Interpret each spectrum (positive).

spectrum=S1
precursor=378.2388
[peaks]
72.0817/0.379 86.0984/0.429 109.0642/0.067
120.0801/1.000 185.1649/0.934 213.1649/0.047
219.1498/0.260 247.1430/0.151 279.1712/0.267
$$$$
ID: No confident match or formula. RT = 3.2 min

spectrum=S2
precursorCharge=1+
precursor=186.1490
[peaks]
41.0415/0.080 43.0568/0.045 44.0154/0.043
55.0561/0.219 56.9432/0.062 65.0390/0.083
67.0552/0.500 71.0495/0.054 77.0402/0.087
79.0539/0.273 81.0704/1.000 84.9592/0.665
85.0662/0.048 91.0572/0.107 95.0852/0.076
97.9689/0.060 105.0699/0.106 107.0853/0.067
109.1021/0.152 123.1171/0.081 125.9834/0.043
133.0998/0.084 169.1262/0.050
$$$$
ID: Ion formula C10H20NO2+; adduct and structure open. RT = 3.4 min.
Peaks:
  65.0390 = C5H5+
  67.0552 = C5H7+
  71.0495 = C4H7O+
  79.0539 = C6H7+
  81.0704 = C6H9+
  85.0662 = C5H9O+
  95.0852 = C7H11+
  105.0699 = C8H9+
  107.0853 = C8H11+
  109.1021 = C8H13+
  123.1171 = C9H15+

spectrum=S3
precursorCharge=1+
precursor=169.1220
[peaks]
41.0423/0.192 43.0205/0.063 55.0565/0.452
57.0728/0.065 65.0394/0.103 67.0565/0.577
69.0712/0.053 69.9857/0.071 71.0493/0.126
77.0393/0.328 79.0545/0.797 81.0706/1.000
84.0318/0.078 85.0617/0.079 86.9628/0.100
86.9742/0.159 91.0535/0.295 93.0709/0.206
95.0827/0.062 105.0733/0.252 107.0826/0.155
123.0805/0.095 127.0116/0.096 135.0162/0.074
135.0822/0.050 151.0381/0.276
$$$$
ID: Ion formula C10H17O2+; adduct and structure open. Another ion of the same compound would help confirm this. RT = 3.5 min.
Peaks:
  65.0394 = C5H5+
  69.0712 = C5H9+
  71.0493 = C4H7O+
  77.0393 = C6H5+
  79.0545 = C6H7+
  81.0706 = C6H9+
  91.0535 = C7H7+
  93.0709 = C7H9+
  123.0805 = C8H11O+

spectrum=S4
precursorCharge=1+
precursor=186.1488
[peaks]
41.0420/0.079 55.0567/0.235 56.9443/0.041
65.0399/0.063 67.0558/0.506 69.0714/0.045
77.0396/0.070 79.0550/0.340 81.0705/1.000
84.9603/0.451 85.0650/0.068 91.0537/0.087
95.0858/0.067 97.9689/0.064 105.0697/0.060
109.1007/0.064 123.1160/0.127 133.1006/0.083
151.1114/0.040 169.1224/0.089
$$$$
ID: Ion formula C10H20NO2+; adduct and structure open. RT = 3.5 min.
Peaks:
  65.0399 = C5H5+
  69.0714 = C5H9+
  77.0396 = C6H5+
  79.0550 = C6H7+
  81.0705 = C6H9+
  85.0650 = C5H9O+
  91.0537 = C7H7+
  95.0858 = C7H11+
  105.0697 = C8H9+
  109.1007 = C8H13+
  123.1160 = C9H15+
  133.1006 = C10H13+
  151.1114 = C10H15O+
  169.1224 = C10H17O2+

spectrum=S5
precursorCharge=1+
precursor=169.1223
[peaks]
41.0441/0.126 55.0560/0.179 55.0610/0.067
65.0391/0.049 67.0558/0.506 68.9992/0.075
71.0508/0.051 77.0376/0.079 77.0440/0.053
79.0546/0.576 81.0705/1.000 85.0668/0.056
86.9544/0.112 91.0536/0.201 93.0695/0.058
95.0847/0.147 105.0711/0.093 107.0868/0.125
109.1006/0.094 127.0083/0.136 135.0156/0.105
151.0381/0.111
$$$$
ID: Ion formula C10H17O2+; adduct and structure open. RT = 3.5 min.
Peaks:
  65.0391 = C5H5+
  77.0376 = C6H5+
  79.0546 = C6H7+
  81.0705 = C6H9+
  91.0536 = C7H7+
  93.0695 = C7H9+
  95.0847 = C7H11+
  105.0711 = C8H9+
  107.0868 = C8H11+
  109.1006 = C8H13+

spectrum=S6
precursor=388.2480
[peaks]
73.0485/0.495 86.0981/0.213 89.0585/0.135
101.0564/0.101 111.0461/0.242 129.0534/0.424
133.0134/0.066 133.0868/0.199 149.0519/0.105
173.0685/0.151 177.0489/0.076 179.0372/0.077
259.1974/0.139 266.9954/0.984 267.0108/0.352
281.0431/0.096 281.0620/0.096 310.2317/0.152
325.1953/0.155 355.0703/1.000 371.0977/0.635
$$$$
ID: No confident match or formula. RT = 3.6 min

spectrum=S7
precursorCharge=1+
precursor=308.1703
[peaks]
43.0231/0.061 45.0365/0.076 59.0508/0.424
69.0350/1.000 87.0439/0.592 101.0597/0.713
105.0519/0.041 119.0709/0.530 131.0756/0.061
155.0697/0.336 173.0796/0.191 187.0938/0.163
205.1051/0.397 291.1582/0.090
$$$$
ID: Ion C13H26NO7+, likely [M+NH4]+ of C13H22O7; structure open. Class: Carboxylic acids and derivatives. RT = 3.6 min.
Peaks:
  69.0350 = C4H5O+
  87.0439 = C4H7O2+
  101.0597 = C5H9O2+
  119.0709 = C5H11O3+
  155.0697 = C8H11O3+
  173.0796 = C8H13O4+
Chance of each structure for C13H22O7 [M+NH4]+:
  COC(=O)CC(C)OC(=O)CC(C)OC(=O)CC(C)O, p=0.46
  other, p=0.54

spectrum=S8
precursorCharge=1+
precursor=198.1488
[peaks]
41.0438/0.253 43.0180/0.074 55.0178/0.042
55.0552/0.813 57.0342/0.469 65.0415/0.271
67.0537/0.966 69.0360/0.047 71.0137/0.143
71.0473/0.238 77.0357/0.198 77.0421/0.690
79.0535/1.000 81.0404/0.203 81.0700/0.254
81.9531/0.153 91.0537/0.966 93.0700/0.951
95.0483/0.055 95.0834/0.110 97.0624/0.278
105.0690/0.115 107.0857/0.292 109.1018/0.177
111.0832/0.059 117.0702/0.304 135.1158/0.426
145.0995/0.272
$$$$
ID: Ion formula C11H20NO2+; adduct and structure open. RT = 3.7 min.
Peaks:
  43.0180 = C2H3O+
  55.0178 = C3H3O+
  55.0552 = C4H7+
  57.0342 = C3H5O+
  67.0537 = C5H7+
  71.0137 = C3H3O2+
  79.0535 = C6H7+
  81.0700 = C6H9+
  91.0537 = C7H7+
  93.0700 = C7H9+
  95.0483 = C6H7O+
  105.0690 = C8H9+
  107.0857 = C8H11+
  109.1018 = C8H13+
  117.0702 = C9H9+
  135.1158 = C10H15+

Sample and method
Source given for the study: unidentified soil organisms
Acquired on: TripleTOF 5600
Method: positive mode, TripleTOF 5600
Material: soil
Dataset: Nitrogen deposition soil samples
